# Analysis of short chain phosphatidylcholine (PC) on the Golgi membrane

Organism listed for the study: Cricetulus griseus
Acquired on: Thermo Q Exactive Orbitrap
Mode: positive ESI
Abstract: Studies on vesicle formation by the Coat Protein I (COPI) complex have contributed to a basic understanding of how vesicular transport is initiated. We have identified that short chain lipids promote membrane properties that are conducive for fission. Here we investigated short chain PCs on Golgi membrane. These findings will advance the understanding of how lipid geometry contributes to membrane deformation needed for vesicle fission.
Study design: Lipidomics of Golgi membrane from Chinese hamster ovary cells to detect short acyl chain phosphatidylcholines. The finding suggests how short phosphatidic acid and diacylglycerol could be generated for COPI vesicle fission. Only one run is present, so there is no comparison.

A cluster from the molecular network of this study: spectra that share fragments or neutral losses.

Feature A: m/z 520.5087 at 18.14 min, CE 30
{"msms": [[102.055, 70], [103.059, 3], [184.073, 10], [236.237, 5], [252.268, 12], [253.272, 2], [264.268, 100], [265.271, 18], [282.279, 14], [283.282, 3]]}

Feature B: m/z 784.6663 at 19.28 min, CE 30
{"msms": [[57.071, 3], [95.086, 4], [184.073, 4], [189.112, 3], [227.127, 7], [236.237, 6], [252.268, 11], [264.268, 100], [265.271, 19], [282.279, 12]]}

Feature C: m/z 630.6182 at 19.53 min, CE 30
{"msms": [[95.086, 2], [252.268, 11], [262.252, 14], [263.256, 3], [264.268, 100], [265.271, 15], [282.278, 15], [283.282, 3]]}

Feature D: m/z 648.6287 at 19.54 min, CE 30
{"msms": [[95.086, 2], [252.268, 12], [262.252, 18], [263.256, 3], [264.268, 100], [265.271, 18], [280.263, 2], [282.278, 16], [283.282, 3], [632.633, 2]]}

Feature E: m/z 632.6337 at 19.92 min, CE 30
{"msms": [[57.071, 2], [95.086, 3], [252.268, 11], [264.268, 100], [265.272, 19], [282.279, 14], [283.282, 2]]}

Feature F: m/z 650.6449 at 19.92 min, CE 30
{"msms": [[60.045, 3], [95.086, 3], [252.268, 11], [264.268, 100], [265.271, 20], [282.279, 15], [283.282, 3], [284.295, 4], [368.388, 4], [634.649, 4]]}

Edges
F - E: 18.011 (+H2O)
E - C: 2.015 (+H2)
D - E: 15.995 (+O)
B - E: 152.033 (+C4H8O6)
E - A: 112.125 (+C8H16)

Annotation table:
E: Fragments: 282.279 C18H36NO+, 264.268 C18H34N+. Cer 18:1;O2/24:0, C42H83NO3, [M+H-H2O]+; ceramide by its class-specific fragments.
F: Assigned ions: 282.279 C18H36NO+, 264.268 C18H34N+. Cer 18:1;O2/24:0, C42H83NO3, [M+H]+; ceramide by its class-specific fragments.
C: ceramide; Cer 18:1;O2/24:1; C42H81NO3; [M+H-H2O]+.
D: [M+H]+ of Cer 18:1;O2/24:1, C42H81NO3 (rule-based lipid annotation).
B: [M+H]+ of HexCer 18:1;O2/22:0, C46H89NO8 (rule-based lipid annotation).
A: ceramide; Cer 18:1;O2/16:0; C34H67NO3; [M+H-H2O]+.
